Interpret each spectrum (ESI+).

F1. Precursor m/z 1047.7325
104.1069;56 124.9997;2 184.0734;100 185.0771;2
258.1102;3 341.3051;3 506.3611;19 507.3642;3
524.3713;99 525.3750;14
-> Composition C52H109N2O14P2+; not identified further. Class: Glycerophospholipids. (p = 0.99). RT = 551 s.
Annotated peaks: 104.1069 C5H14NO+; 184.0734 C5H15NO4P+

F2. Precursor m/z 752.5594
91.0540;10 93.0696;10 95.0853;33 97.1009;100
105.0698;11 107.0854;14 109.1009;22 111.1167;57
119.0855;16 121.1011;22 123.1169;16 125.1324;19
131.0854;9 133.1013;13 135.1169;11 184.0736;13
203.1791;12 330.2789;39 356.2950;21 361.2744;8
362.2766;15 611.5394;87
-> Composition C43H79NO7P+; not identified further. Class: Glycerophospholipids. (p = 0.99). RT = 1239 s.
Annotated peaks: 91.0540 C7H7+; 93.0696 C7H9+; 95.0853 C7H11+; 97.1009 C7H13+; 105.0698 C8H9+; 107.0854 C8H11+; 109.1009 C8H13+; 111.1167 C8H15+; 119.0855 C9H11+; 121.1011 C9H13+; 123.1169 C9H15+; 125.1324 C9H17+; 131.0854 C10H11+; 133.1013 C10H13+; 135.1169 C10H15+; 184.0736 C5H15NO4P+; 203.1791 C15H23+; 330.2789 C22H36NO+; 356.2950 C24H38NO+; 361.2744 C23H37O3+; 611.5394 C41H71O3+

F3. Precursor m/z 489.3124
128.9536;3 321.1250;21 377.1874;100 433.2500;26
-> Ion C29H46O4P+, likely [M+H]+ of C29H45O4P; structure open. (p = 0.92). RT = 775 s.
Annotated peaks: 321.1250 C17H22O4P+; 377.1874 C21H30O4P+; 433.2500 C25H38O4P+ loss of C4H8
Ranked candidates for C29H45O4P [M+H]+: bis(2,4-ditert-butylphenyl) methyl phosphate, COP(=O)(Oc1ccc(C(C)(C)C)cc1C(C)(C)C)Oc1ccc(C(C)(C)C)cc1C(C)(C)C (37%); something else (63%)

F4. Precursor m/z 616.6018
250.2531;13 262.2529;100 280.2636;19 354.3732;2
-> Composition C41H78NO2+; not identified further. Class: Fatty Acyls. (p = 0.99). RT = 1451 s.
Annotated peaks: 250.2531 C17H32N+; 262.2529 C18H32N+; 280.2636 C18H34NO+

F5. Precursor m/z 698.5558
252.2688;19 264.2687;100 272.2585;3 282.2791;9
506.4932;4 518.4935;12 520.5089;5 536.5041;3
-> hexosylceramide; HexCer 18:1;O2/16:1; C40H75NO8; [M+H]+. Double-bond positions are not determined. RT = 832 s.
Annotated peaks: 252.2688 C17H34N+; 264.2687 C18H34N+; 282.2791 C18H36NO+; 518.4935 C34H64NO2+; 520.5089 C34H66NO2+

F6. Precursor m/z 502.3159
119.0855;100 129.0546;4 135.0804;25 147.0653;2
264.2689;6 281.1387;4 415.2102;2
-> The ion is best explained as C29H44NO6+. RT = 250 s.
Annotated peaks: 119.0855 C9H11+; 135.0804 C9H11O+; 264.2689 C18H34N+

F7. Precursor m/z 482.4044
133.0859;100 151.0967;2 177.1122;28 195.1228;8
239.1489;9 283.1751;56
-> Ion C25H56NO7+, likely [M+NH4]+ of C25H52O7; structure open. Class: Organooxygen compounds. (p = 0.90). RT = 476 s.
Annotated peaks: 195.1228 C8H19O5+; 239.1489 C10H23O6+; 283.1751 C12H27O7+
Ranked candidates for C25H52O7 [M+NH4]+: CCCCCCCCCCCCCOCCOCCOCCOCCOCCOCCO (24%); CCCCCCCCCCCC(C)OCCOCCOCCOCCOCCOCCO (in silico) (8%); something else (68%)

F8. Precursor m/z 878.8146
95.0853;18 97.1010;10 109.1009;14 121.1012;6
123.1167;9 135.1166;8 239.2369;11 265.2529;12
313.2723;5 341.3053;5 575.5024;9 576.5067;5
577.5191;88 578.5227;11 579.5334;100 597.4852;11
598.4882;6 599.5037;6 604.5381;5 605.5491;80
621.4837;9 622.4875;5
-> Lipid: TG 52:1 (C55H104O6, [M+NH4]+). Only the total of carbons and double bonds is known. RT = 1737 s.
Annotated peaks: 95.0853 C7H11+; 97.1010 C7H13+; 109.1009 C8H13+; 121.1012 C9H13+; 123.1167 C9H15+; 135.1166 C10H15+; 239.2369 C16H31O+; 265.2529 C18H33O+; 313.2723 C19H37O3+; 341.3053 C21H41O3+; 577.5191 C37H69O4+; 579.5334 C37H71O4+; 605.5491 C39H73O4+

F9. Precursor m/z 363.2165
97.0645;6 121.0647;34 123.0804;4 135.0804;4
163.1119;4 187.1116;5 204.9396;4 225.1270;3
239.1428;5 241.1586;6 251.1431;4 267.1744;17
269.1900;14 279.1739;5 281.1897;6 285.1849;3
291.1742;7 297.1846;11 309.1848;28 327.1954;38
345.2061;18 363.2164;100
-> [M+H]+ of Hydrocortisone (C21H30O5); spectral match. CC12CCC(=O)C=C1CCC1C2C(O)CC2(C)C1CCC2(O)C(=O)CO No standard was run, so an isomer is possible. (Lipids and lipid-like molecules > Steroids and steroid derivatives). RT = 181 s.
Annotated peaks: 97.0645 C6H9O+; 121.0647 C8H9O+; 123.0804 C8H11O+; 135.0804 C9H11O+; 163.1119 C11H15O+; 187.1116 C13H15O+; 241.1586 C17H21O+; 251.1431 C18H19O+; 267.1744 C19H23O+ loss of C2H8O4; 269.1900 C19H25O+ loss of C2H6O4; 279.1739 C20H23O+ loss of CH8O4; 281.1897 C20H25O+ loss of CH6O4; 285.1849 C19H25O2+ loss of C2H6O3; 291.1742 C21H23O+ loss of H8O4; 297.1846 C20H25O2+ loss of CH6O3; 309.1848 C21H25O2+ loss of 3 H2O; 327.1954 C21H27O3+ loss of 2 H2O; 345.2061 C21H29O4+ loss of H2O; 363.2164 C21H31O5+ (precursor)

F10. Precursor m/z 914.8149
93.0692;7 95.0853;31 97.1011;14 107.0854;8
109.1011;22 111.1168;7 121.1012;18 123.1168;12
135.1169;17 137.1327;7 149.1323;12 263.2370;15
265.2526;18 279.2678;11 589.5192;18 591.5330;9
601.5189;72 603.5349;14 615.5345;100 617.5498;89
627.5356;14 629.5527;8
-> Lipid: TG 55:4 (C58H104O6, [M+NH4]+). RT = 1678 s.
Annotated peaks: 93.0692 C7H9+; 95.0853 C7H11+; 97.1011 C7H13+; 107.0854 C8H11+; 109.1011 C8H13+; 111.1168 C8H15+; 121.1012 C9H13+; 123.1168 C9H15+; 135.1169 C10H15+; 137.1327 C10H17+; 149.1323 C11H17+; 263.2370 C18H31O+; 265.2526 C18H33O+; 279.2678 C19H35O+; 589.5192 C38H69O4+; 591.5330 C38H71O4+; 601.5189 C39H69O4+; 603.5349 C39H71O4+; 615.5345 C40H71O4+; 617.5498 C40H73O4+; 627.5356 C41H71O4+; 629.5527 C41H73O4+

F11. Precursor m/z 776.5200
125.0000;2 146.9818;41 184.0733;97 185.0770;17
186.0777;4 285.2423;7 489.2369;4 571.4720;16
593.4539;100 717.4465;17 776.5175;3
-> Composition C42H76NNaO8P+; not identified further. Class: Glycerophospholipids. (p = 0.93). RT = 1003 s.
Annotated peaks: 146.9818 C2H5NaO4P+; 285.2423 C17H33O3+; 489.2369 C25H39NaO6P+; 717.4465 C39H67NaO8P+ loss of C3H9N; 776.5175 C42H76NNaO8P+ (precursor)

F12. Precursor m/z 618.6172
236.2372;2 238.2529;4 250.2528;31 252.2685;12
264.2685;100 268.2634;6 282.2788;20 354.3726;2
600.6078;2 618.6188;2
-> Level 3: Cer 41:1;O2 | C41H81NO3 | [M+H-H2O]+. Sum composition; the individual chains are not resolved. RT = 1503 s.
Annotated peaks: 250.2528 C17H32N+; 252.2685 C17H34N+; 264.2685 C18H34N+; 268.2634 C17H34NO+; 282.2788 C18H36NO+; 618.6188 C41H80NO2+ (precursor)

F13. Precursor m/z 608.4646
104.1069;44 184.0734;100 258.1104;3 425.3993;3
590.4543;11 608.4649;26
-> lysophosphatidylcholine; LPC 24:0; C32H66NO7P; [M+H]+. The spectrum gives chain length, not branching or attachment site. RT = 964 s.
Annotated peaks: 104.1069 C5H14NO+; 184.0734 C5H15NO4P+; 590.4543 C32H65NO6P+ loss of H2O; 608.4649 C32H67NO7P+ (precursor)

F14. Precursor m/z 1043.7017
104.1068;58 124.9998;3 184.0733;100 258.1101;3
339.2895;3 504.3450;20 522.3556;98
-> Composition C52H105N2O14P2+; not identified further. Class: Glycerophospholipids. (p = 0.99). RT = 471 s.
Annotated peaks: 104.1068 C5H14NO+; 184.0733 C5H15NO4P+

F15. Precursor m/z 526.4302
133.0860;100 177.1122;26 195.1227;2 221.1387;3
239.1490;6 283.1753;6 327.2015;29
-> Ion C27H60NO8+, likely [M+NH4]+ of C27H56O8; structure open. Class: Organooxygen compounds. (p = 0.98). RT = 466 s.
Annotated peaks: 239.1490 C10H23O6+; 283.1753 C12H27O7+; 327.2015 C14H31O8+
Ranked candidates for C27H56O8 [M+NH4]+: CCCCCCCCCCCCCOCCOCCOCCOCCOCCOCCOCCO (17%); CCCCCCCCCCCC(C)OCCOCCOCCOCCOCCOCCOCCO (in silico) (9%); something else (74%)

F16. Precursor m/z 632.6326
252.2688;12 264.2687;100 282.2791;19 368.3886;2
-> Composition C42H82NO2+; not identified further. Class: Sphingolipids. (p = 1.00). RT = 1522 s.
Annotated peaks: 252.2688 C17H34N+; 264.2687 C18H34N+; 282.2791 C18H36NO+

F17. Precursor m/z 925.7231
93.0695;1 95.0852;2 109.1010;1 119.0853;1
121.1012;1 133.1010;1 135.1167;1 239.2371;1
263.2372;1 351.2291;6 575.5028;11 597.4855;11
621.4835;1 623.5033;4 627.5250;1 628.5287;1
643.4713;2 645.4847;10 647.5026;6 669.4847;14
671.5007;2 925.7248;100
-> Ion C59H98NaO6+, likely [M+Na]+ of C59H98O6; structure open. Class: Glycerolipids. (p = 0.96). RT = 1616 s.
Annotated peaks: 93.0695 C7H9+; 95.0852 C7H11+; 109.1010 C8H13+; 119.0853 C9H11+; 121.1012 C9H13+; 133.1010 C10H13+; 135.1167 C10H15+; 239.2371 C16H31O+; 263.2372 C18H31O+; 351.2291 C22H32NaO2+; 621.4835 C39H66NaO4+; 669.4847 C43H66NaO4+; 925.7248 C59H98NaO6+ (precursor)

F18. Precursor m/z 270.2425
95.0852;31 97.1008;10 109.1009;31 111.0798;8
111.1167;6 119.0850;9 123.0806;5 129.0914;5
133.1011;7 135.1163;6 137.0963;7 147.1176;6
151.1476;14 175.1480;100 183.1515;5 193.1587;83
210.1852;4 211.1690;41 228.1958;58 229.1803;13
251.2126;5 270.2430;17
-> Composition C16H32NO2+; not identified further. (p = 0.99). RT = 596 s.
Annotated peaks: 95.0852 C7H11+; 97.1008 C7H13+; 109.1009 C8H13+; 111.0798 C7H11O+; 111.1167 C8H15+; 119.0850 C9H11+; 123.0806 C8H11O+; 129.0914 C7H13O2+; 133.1011 C10H13+; 135.1163 C10H15+; 137.0963 C9H13O+; 147.1176 C11H15+; 151.1476 C11H19+; 175.1480 C13H19+ loss of C3H13NO2; 193.1587 C13H21O+ loss of C3H11NO; 210.1852 C13H24NO+ loss of C3H8O; 211.1690 C13H23O2+ loss of C3H9N; 228.1958 C13H26NO2+ loss of C3H6; 270.2430 C16H32NO2+ (precursor)

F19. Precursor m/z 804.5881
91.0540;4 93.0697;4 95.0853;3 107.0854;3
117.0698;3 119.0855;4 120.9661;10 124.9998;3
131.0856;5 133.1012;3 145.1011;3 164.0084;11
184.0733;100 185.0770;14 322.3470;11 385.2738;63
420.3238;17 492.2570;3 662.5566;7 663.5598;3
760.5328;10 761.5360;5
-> Composition C47H83NO7P+; not identified further. Class: Glycerophospholipids. (p = 1.00). RT = 1370 s.
Annotated peaks: 119.0855 C9H11+; 131.0856 C10H11+; 184.0733 C5H15NO4P+; 322.3470 C22H44N+; 385.2738 C25H37O3+; 420.3238 C22H47NO4P+

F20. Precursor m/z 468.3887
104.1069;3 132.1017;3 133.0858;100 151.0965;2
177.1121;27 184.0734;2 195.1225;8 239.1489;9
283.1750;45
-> Ion C24H54NO7+, likely [M+NH4]+ of C24H50O7; structure open. Class: Organooxygen compounds. (p = 0.96). RT = 435 s.
Annotated peaks: 195.1225 C8H19O5+; 239.1489 C10H23O6+; 283.1750 C12H27O7+
Ranked candidates for C24H50O7 [M+NH4]+: Hexaethylene glycol monododecyl ether, CCCCCCCCCCCCOCCOCCOCCOCCOCCOCCO (30%); CCCCCCCCCCC(C)OCCOCCOCCOCCOCCOCCO (in silico) (7%); CC(C)CC(C)CC(CC(C)C)OCCOCCOCCOCCOCCOCCO (7%); something else (56%)

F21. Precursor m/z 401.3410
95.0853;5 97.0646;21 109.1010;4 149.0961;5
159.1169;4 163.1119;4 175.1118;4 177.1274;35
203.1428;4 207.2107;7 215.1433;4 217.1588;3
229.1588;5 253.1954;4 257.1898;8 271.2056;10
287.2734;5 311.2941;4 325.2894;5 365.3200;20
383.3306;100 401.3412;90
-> Tentative: 7-alpha-hydroxy-4-cholesten-3-one (C27H44O2, [M+H]+), CC(C)CCCC(C)C1CCC2C3C(O)CC4=CC(=O)CCC4(C)C3CCC12C, or a close isomer. The isomer 7alpha-Hydroxy-4-cholesten-3-one (CC(C)CCCC(C)C1CCC2C3C(O)C=C4CC(=O)CCC4(C)C3CCC12C) fits about as well. Class: Steroids and steroid derivatives. RT = 695 s.
Annotated peaks: 95.0853 C7H11+; 97.0646 C6H9O+; 109.1010 C8H13+; 149.0961 C10H13O+; 163.1119 C11H15O+; 175.1118 C12H15O+; 177.1274 C12H17O+; 203.1428 C14H19O+; 207.2107 C15H27+; 217.1588 C15H21O+; 229.1588 C16H21O+; 257.1898 C18H25O+; 271.2056 C19H27O+; 287.2734 C21H35+; 325.2894 C24H37+ loss of C3H8O2; 365.3200 C27H41+ loss of 2 H2O; 383.3306 C27H43O+ loss of H2O; 401.3412 C27H45O2+ (precursor)

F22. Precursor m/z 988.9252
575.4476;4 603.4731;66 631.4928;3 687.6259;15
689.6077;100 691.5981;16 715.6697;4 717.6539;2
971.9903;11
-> Ion formula probably C63H122NO6+. RT = 1853 s.
Annotated peaks: 687.6259 C45H83O4+; 689.6077 C44H81O5+

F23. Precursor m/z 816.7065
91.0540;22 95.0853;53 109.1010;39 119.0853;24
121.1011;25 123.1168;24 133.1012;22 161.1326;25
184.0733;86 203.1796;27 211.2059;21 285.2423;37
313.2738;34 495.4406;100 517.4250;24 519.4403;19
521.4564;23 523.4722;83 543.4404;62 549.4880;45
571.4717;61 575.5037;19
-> triacylglycerol; TG 48:4; C51H90O6; [M+NH4]+. RT = 1590 s.
Annotated peaks: 91.0540 C7H7+; 95.0853 C7H11+; 109.1010 C8H13+; 119.0853 C9H11+; 121.1011 C9H13+; 123.1168 C9H15+; 133.1012 C10H13+; 161.1326 C12H17+; 203.1796 C15H23+; 211.2059 C14H27O+; 285.2423 C17H33O3+; 313.2738 C19H37O3+; 495.4406 C31H59O4+; 517.4250 C33H57O4+; 519.4403 C33H59O4+; 521.4564 C33H61O4+; 523.4722 C33H63O4+; 543.4404 C35H59O4+; 549.4880 C35H65O4+; 571.4717 C37H63O4+; 575.5037 C37H67O4+

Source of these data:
Source: Homo sapiens
Instrument: LTQ Velos ETD
Study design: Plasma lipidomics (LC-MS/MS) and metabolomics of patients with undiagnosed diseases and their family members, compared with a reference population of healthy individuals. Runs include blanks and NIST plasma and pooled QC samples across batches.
Material: blood plasma
Clinical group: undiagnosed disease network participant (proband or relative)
Method: LC-MS/MS lipidomics, positive mode
Title: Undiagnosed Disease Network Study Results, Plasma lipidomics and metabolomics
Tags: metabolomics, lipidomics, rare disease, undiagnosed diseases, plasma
